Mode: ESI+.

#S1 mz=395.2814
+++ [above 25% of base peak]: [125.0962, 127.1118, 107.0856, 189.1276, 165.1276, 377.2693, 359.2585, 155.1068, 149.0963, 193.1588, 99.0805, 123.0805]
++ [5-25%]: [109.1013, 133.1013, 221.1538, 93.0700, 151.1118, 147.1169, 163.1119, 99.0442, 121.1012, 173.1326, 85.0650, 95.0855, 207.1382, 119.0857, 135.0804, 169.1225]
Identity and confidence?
Ion formula C23H39O5+; adduct and structure open. Estimated probability 0.98. Elutes at 4.5 min.
Fragment ions: m/z 85.0650 C5H9O+ | m/z 93.0700 C7H9+ | m/z 95.0855 C7H11+ | m/z 99.0442 C5H7O2+ | m/z 99.0805 C6H11O+ | m/z 107.0856 C8H11+ | m/z 109.1013 C8H13+ | m/z 119.0857 C9H11+ | m/z 121.1012 C9H13+ | m/z 123.0805 C8H11O+ | m/z 125.0962 C8H13O+ | m/z 127.1118 C8H15O+ | m/z 133.1013 C10H13+ | m/z 135.0804 C9H11O+ | m/z 147.1169 C11H15+ | m/z 149.0963 C10H13O+ | m/z 151.1118 C10H15O+ | m/z 155.1068 C9H15O2+ | m/z 163.1119 C11H15O+ | m/z 165.1276 C11H17O+ | m/z 169.1225 C10H17O2+ | m/z 173.1326 C13H17+ | m/z 189.1276 C13H17O+ | m/z 193.1588 C13H21O+ | m/z 207.1382 C13H19O2+ | m/z 221.1538 C14H21O2+ | m/z 359.2585 C23H35O3+ loss of 2 H2O | m/z 377.2693 C23H37O4+ loss of H2O

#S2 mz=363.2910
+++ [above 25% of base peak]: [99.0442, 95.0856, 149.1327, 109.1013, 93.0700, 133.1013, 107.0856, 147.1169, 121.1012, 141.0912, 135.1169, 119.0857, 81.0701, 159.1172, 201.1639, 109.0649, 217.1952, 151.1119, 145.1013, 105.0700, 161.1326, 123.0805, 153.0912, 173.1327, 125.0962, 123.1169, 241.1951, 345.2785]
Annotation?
Tentative composition C23H39O3+. Estimated probability 0.77. Elutes at 4.5 min.
Fragment ions: m/z 81.0701 C6H9+ | m/z 93.0700 C7H9+ | m/z 95.0856 C7H11+ | m/z 99.0442 C5H7O2+ | m/z 105.0700 C8H9+ | m/z 107.0856 C8H11+ | m/z 109.0649 C7H9O+ | m/z 109.1013 C8H13+ | m/z 119.0857 C9H11+ | m/z 121.1012 C9H13+ | m/z 123.0805 C8H11O+ | m/z 123.1169 C9H15+ | m/z 125.0962 C8H13O+ | m/z 133.1013 C10H13+ | m/z 135.1169 C10H15+ | m/z 141.0912 C8H13O2+ | m/z 145.1013 C11H13+ | m/z 147.1169 C11H15+ | m/z 149.1327 C11H17+ | m/z 151.1119 C10H15O+ | m/z 153.0912 C9H13O2+ | m/z 159.1172 C12H15+ | m/z 161.1326 C12H17+ | m/z 173.1327 C13H17+ | m/z 201.1639 C15H21+ | m/z 217.1952 C16H25+ | m/z 345.2785 C23H37O2+ loss of H2O

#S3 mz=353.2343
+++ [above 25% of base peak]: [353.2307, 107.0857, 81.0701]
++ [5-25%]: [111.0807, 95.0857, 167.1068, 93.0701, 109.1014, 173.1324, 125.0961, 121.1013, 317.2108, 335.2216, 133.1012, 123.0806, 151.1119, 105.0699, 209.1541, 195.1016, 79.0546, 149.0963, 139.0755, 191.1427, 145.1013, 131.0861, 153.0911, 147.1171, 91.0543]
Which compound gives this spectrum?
Tentative composition C20H33O5+. Estimated probability 0.77. Elutes at 4.5 min.
Fragment ions: m/z 79.0546 C6H7+ | m/z 81.0701 C6H9+ | m/z 91.0543 C7H7+ | m/z 93.0701 C7H9+ | m/z 95.0857 C7H11+ | m/z 105.0699 C8H9+ | m/z 107.0857 C8H11+ | m/z 109.1014 C8H13+ | m/z 111.0807 C7H11O+ | m/z 121.1013 C9H13+ | m/z 123.0806 C8H11O+ | m/z 125.0961 C8H13O+ | m/z 131.0861 C10H11+ | m/z 133.1012 C10H13+ | m/z 139.0755 C8H11O2+ | m/z 145.1013 C11H13+ | m/z 147.1171 C11H15+ | m/z 149.0963 C10H13O+ | m/z 151.1119 C10H15O+ | m/z 153.0911 C9H13O2+ | m/z 167.1068 C10H15O2+ | m/z 173.1324 C13H17+ | m/z 191.1427 C13H19O+ | m/z 195.1016 C11H15O3+ | m/z 209.1541 C13H21O2+ | m/z 317.2108 C20H29O3+ loss of 2 H2O | m/z 335.2216 C20H31O4+ loss of H2O | m/z 353.2307 precursor

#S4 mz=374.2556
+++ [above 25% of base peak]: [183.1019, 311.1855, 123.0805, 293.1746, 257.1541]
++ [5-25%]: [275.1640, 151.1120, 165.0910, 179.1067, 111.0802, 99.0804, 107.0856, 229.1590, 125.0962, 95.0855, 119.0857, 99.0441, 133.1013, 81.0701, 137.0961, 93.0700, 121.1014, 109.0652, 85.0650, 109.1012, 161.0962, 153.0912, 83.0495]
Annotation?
Likely formula C19H32O6 ([M+NH4]+, ion C19H36NO6+). Estimated probability 0.92. Elutes at 4.5 min.
Fragment ions: m/z 81.0701 C6H9+ | m/z 83.0495 C5H7O+ | m/z 85.0650 C5H9O+ | m/z 93.0700 C7H9+ | m/z 95.0855 C7H11+ | m/z 99.0441 C5H7O2+ | m/z 99.0804 C6H11O+ | m/z 107.0856 C8H11+ | m/z 109.0652 C7H9O+ | m/z 109.1012 C8H13+ | m/z 111.0802 C7H11O+ | m/z 119.0857 C9H11+ | m/z 121.1014 C9H13+ | m/z 123.0805 C8H11O+ | m/z 125.0962 C8H13O+ | m/z 133.1013 C10H13+ | m/z 137.0961 C9H13O+ | m/z 151.1120 C10H15O+ | m/z 153.0912 C9H13O2+ | m/z 161.0962 C11H13O+ | m/z 165.0910 C10H13O2+ | m/z 179.1067 C11H15O2+ | m/z 183.1019 C10H15O3+ | m/z 229.1590 C16H21O+ | m/z 257.1541 C17H21O2+ | m/z 275.1640 C17H23O3+ loss of C2H13NO3 | m/z 293.1746 C17H25O4+ loss of C2H11NO2 | m/z 311.1855 C17H27O5+ loss of C2H9NO

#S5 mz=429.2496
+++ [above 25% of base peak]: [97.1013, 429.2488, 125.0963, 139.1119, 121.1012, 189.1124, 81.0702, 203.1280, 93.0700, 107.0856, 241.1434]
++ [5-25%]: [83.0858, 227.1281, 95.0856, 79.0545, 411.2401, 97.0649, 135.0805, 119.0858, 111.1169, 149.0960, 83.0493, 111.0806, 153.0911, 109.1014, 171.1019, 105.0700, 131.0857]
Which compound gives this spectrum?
Ion formula C22H37O8+; adduct and structure open. Estimated probability 0.98. Elutes at 4.6 min.
Fragment ions: m/z 79.0545 C6H7+ | m/z 81.0702 C6H9+ | m/z 83.0493 C5H7O+ | m/z 83.0858 C6H11+ | m/z 93.0700 C7H9+ | m/z 95.0856 C7H11+ | m/z 97.0649 C6H9O+ | m/z 97.1013 C7H13+ | m/z 105.0700 C8H9+ | m/z 107.0856 C8H11+ | m/z 109.1014 C8H13+ | m/z 111.0806 C7H11O+ | m/z 111.1169 C8H15+ | m/z 119.0858 C9H11+ | m/z 121.1012 C9H13+ | m/z 125.0963 C8H13O+ | m/z 131.0857 C10H11+ | m/z 135.0805 C9H11O+ | m/z 139.1119 C9H15O+ | m/z 149.0960 C10H13O+ | m/z 153.0911 C9H13O2+ | m/z 171.1019 C9H15O3+ | m/z 189.1124 C9H17O4+ | m/z 203.1280 C10H19O4+ | m/z 227.1281 C12H19O4+ | m/z 241.1434 C13H21O4+ | m/z 411.2401 C22H35O7+ loss of H2O | m/z 429.2488 precursor

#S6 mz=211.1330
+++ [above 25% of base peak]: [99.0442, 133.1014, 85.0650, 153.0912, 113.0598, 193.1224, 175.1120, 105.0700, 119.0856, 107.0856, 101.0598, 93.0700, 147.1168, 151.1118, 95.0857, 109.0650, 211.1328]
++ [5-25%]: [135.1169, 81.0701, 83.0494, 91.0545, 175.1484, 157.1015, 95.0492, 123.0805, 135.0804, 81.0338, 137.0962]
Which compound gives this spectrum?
Ion formula C12H19O3+; adduct and structure open. Estimated probability 1.00. Elutes at 4.6 min.
Fragment ions: m/z 81.0338 C5H5O+ | m/z 81.0701 C6H9+ | m/z 83.0494 C5H7O+ | m/z 85.0650 C5H9O+ | m/z 91.0545 C7H7+ | m/z 93.0700 C7H9+ | m/z 95.0492 C6H7O+ | m/z 95.0857 C7H11+ | m/z 99.0442 C5H7O2+ | m/z 101.0598 C5H9O2+ | m/z 105.0700 C8H9+ | m/z 107.0856 C8H11+ | m/z 109.0650 C7H9O+ | m/z 113.0598 C6H9O2+ loss of C6H10O | m/z 119.0856 C9H11+ loss of C3H8O3 | m/z 123.0805 C8H11O+ loss of C4H8O2 | m/z 133.1014 C10H13+ loss of C2H6O3 | m/z 135.0804 C9H11O+ loss of C3H8O2 | m/z 135.1169 C10H15+ loss of C2H4O3 | m/z 137.0962 C9H13O+ loss of C3H6O2 | m/z 147.1168 C11H15+ loss of CH2O2 + H2O | m/z 151.1118 C10H15O+ loss of C2H4O2 | m/z 153.0912 C9H13O2+ loss of C3H6O | m/z 157.1015 C12H13+ loss of 3 H2O | m/z 175.1120 C12H15O+ loss of 2 H2O | m/z 193.1224 C12H17O2+ loss of H2O | m/z 211.1328 precursor

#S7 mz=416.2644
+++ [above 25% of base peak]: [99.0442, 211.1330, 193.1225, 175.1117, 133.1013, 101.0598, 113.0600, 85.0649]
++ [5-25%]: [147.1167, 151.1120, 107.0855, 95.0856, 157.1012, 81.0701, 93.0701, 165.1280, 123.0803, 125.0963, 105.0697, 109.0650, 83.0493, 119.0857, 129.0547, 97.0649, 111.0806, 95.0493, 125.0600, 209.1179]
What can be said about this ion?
Likely formula C21H34O7 ([M+NH4]+, ion C21H38NO7+). Estimated probability 0.93. Elutes at 4.6 min.
Fragment ions: m/z 81.0701 C6H9+ | m/z 83.0493 C5H7O+ | m/z 85.0649 C5H9O+ | m/z 93.0701 C7H9+ | m/z 95.0493 C6H7O+ | m/z 95.0856 C7H11+ | m/z 97.0649 C6H9O+ | m/z 99.0442 C5H7O2+ | m/z 101.0598 C5H9O2+ | m/z 105.0697 C8H9+ | m/z 107.0855 C8H11+ | m/z 109.0650 C7H9O+ | m/z 111.0806 C7H11O+ | m/z 113.0600 C6H9O2+ | m/z 119.0857 C9H11+ | m/z 123.0803 C8H11O+ | m/z 125.0600 C7H9O2+ | m/z 125.0963 C8H13O+ | m/z 129.0547 C6H9O3+ | m/z 133.1013 C10H13+ | m/z 147.1167 C11H15+ | m/z 151.1120 C10H15O+ | m/z 157.1012 C12H13+ | m/z 165.1280 C11H17O+ | m/z 175.1117 C12H15O+ | m/z 193.1225 C12H17O2+ | m/z 209.1179 C12H17O3+ | m/z 211.1330 C12H19O3+

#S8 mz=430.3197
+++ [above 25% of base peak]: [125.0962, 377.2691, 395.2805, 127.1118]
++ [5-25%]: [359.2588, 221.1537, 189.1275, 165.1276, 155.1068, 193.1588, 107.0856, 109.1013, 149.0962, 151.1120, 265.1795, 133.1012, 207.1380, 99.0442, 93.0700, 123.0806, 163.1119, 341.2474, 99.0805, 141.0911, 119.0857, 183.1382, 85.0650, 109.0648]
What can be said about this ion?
Likely formula C23H40O6 ([M+NH4]+, ion C23H44NO6+). Estimated probability 0.91. Elutes at 4.7 min.
Fragment ions: m/z 85.0650 C5H9O+ | m/z 93.0700 C7H9+ | m/z 99.0442 C5H7O2+ | m/z 99.0805 C6H11O+ | m/z 107.0856 C8H11+ | m/z 109.0648 C7H9O+ | m/z 109.1013 C8H13+ | m/z 119.0857 C9H11+ | m/z 123.0806 C8H11O+ | m/z 125.0962 C8H13O+ | m/z 127.1118 C8H15O+ | m/z 133.1012 C10H13+ | m/z 141.0911 C8H13O2+ | m/z 149.0962 C10H13O+ | m/z 151.1120 C10H15O+ | m/z 155.1068 C9H15O2+ | m/z 163.1119 C11H15O+ | m/z 165.1276 C11H17O+ | m/z 183.1382 C11H19O2+ | m/z 189.1275 C13H17O+ | m/z 193.1588 C13H21O+ | m/z 207.1380 C13H19O2+ | m/z 221.1537 C14H21O2+ | m/z 341.2474 C23H33O2+ loss of H11NO4 | m/z 359.2588 C23H35O3+ loss of H9NO3 | m/z 377.2691 C23H37O4+ loss of 2 H2O + NH3 | m/z 395.2805 C23H39O5+ loss of H2O + NH3

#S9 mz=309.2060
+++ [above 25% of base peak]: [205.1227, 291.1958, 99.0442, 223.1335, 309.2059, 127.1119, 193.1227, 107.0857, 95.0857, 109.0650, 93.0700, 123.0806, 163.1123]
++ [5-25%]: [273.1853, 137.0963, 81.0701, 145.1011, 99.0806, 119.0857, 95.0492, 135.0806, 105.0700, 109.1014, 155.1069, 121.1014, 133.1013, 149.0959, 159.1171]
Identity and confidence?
Ion formula C18H29O4+; adduct and structure open. Estimated probability 0.99. Elutes at 4.7 min.
Fragment ions: m/z 81.0701 C6H9+ | m/z 93.0700 C7H9+ | m/z 95.0492 C6H7O+ | m/z 95.0857 C7H11+ | m/z 99.0442 C5H7O2+ | m/z 99.0806 C6H11O+ | m/z 105.0700 C8H9+ | m/z 107.0857 C8H11+ | m/z 109.0650 C7H9O+ | m/z 109.1014 C8H13+ | m/z 119.0857 C9H11+ | m/z 121.1014 C9H13+ | m/z 123.0806 C8H11O+ | m/z 127.1119 C8H15O+ | m/z 133.1013 C10H13+ | m/z 135.0806 C9H11O+ | m/z 137.0963 C9H13O+ | m/z 145.1011 C11H13+ | m/z 149.0959 C10H13O+ | m/z 155.1069 C9H15O2+ | m/z 159.1171 C12H15+ | m/z 163.1123 C11H15O+ | m/z 193.1227 C12H17O2+ | m/z 205.1227 C13H17O2+ | m/z 223.1335 C13H19O3+ loss of C5H10O | m/z 273.1853 C18H25O2+ loss of 2 H2O | m/z 291.1958 C18H27O3+ loss of H2O | m/z 309.2059 precursor

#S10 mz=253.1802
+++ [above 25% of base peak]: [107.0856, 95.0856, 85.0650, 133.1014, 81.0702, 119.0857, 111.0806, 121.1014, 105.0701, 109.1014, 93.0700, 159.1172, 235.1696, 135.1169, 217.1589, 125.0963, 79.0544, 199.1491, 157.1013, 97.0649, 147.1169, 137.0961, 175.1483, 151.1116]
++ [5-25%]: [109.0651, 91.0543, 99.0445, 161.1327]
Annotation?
Ion formula C15H25O3+; adduct and structure open. Estimated probability 1.00. Elutes at 4.7 min.
Fragment ions: m/z 79.0544 C6H7+ | m/z 81.0702 C6H9+ | m/z 85.0650 C5H9O+ | m/z 91.0543 C7H7+ | m/z 93.0700 C7H9+ | m/z 95.0856 C7H11+ | m/z 97.0649 C6H9O+ | m/z 99.0445 C5H7O2+ | m/z 105.0701 C8H9+ | m/z 107.0856 C8H11+ | m/z 109.0651 C7H9O+ | m/z 109.1014 C8H13+ | m/z 111.0806 C7H11O+ | m/z 119.0857 C9H11+ | m/z 121.1014 C9H13+ | m/z 125.0963 C8H13O+ | m/z 133.1014 C10H13+ | m/z 135.1169 C10H15+ | m/z 137.0961 C9H13O+ | m/z 147.1169 C11H15+ | m/z 151.1116 C10H15O+ | m/z 157.1013 C12H13+ loss of C3H12O3 | m/z 159.1172 C12H15+ loss of C3H10O3 | m/z 161.1327 C12H17+ loss of C3H8O3 | m/z 175.1483 C13H19+ loss of C2H6O3 | m/z 199.1491 C15H19+ loss of 3 H2O | m/z 217.1589 C15H21O+ loss of 2 H2O | m/z 235.1696 C15H23O2+ loss of H2O

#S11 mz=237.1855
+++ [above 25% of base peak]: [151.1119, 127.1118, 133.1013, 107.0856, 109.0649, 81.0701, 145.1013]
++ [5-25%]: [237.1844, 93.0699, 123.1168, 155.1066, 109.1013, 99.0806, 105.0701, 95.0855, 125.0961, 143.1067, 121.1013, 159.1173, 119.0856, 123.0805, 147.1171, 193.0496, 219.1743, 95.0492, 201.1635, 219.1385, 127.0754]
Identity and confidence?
Ion formula C15H25O2+; adduct and structure open. Estimated probability 1.00. Elutes at 4.7 min.
Fragment ions: m/z 81.0701 C6H9+ | m/z 93.0699 C7H9+ | m/z 95.0492 C6H7O+ | m/z 95.0855 C7H11+ | m/z 99.0806 C6H11O+ | m/z 105.0701 C8H9+ | m/z 107.0856 C8H11+ | m/z 109.0649 C7H9O+ | m/z 109.1013 C8H13+ | m/z 119.0856 C9H11+ | m/z 121.1013 C9H13+ | m/z 123.0805 C8H11O+ | m/z 123.1168 C9H15+ | m/z 125.0961 C8H13O+ | m/z 127.0754 C7H11O2+ | m/z 127.1118 C8H15O+ | m/z 133.1013 C10H13+ | m/z 143.1067 C8H15O2+ loss of C7H10 | m/z 147.1171 C11H15+ loss of C4H10O2 | m/z 151.1119 C10H15O+ loss of C5H10O | m/z 155.1066 C9H15O2+ loss of C6H10 | m/z 159.1173 C12H15+ loss of C3H10O2 | m/z 201.1635 C15H21+ loss of 2 H2O | m/z 219.1743 C15H23O+ loss of H2O | m/z 237.1844 precursor

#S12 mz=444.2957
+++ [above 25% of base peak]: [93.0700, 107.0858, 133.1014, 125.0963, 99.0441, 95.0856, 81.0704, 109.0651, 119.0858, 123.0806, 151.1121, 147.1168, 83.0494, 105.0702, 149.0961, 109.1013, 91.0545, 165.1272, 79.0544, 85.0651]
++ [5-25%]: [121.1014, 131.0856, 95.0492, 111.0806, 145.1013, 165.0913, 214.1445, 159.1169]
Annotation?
Likely formula C23H38O7 ([M+NH4]+, ion C23H42NO7+). Estimated probability 0.93. Elutes at 4.8 min.
Fragment ions: m/z 79.0544 C6H7+ | m/z 81.0704 C6H9+ | m/z 83.0494 C5H7O+ | m/z 85.0651 C5H9O+ | m/z 91.0545 C7H7+ | m/z 93.0700 C7H9+ | m/z 95.0492 C6H7O+ | m/z 95.0856 C7H11+ | m/z 99.0441 C5H7O2+ | m/z 105.0702 C8H9+ | m/z 107.0858 C8H11+ | m/z 109.0651 C7H9O+ | m/z 109.1013 C8H13+ | m/z 111.0806 C7H11O+ | m/z 119.0858 C9H11+ | m/z 121.1014 C9H13+ | m/z 123.0806 C8H11O+ | m/z 125.0963 C8H13O+ | m/z 131.0856 C10H11+ | m/z 133.1014 C10H13+ | m/z 145.1013 C11H13+ | m/z 147.1168 C11H15+ | m/z 149.0961 C10H13O+ | m/z 151.1121 C10H15O+ | m/z 159.1169 C12H15+ | m/z 165.0913 C10H13O2+ | m/z 165.1272 C11H17O+ | m/z 214.1445 C11H20NO3+

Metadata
Species named by the depositors: Homo sapiens
Mass spectrometer: Q Exactive
Study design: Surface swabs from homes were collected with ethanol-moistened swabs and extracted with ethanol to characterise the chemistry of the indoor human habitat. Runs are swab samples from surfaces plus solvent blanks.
Setting: house
Material: surface swab
Extract: ethanol
Data set: Homechem LCMS data
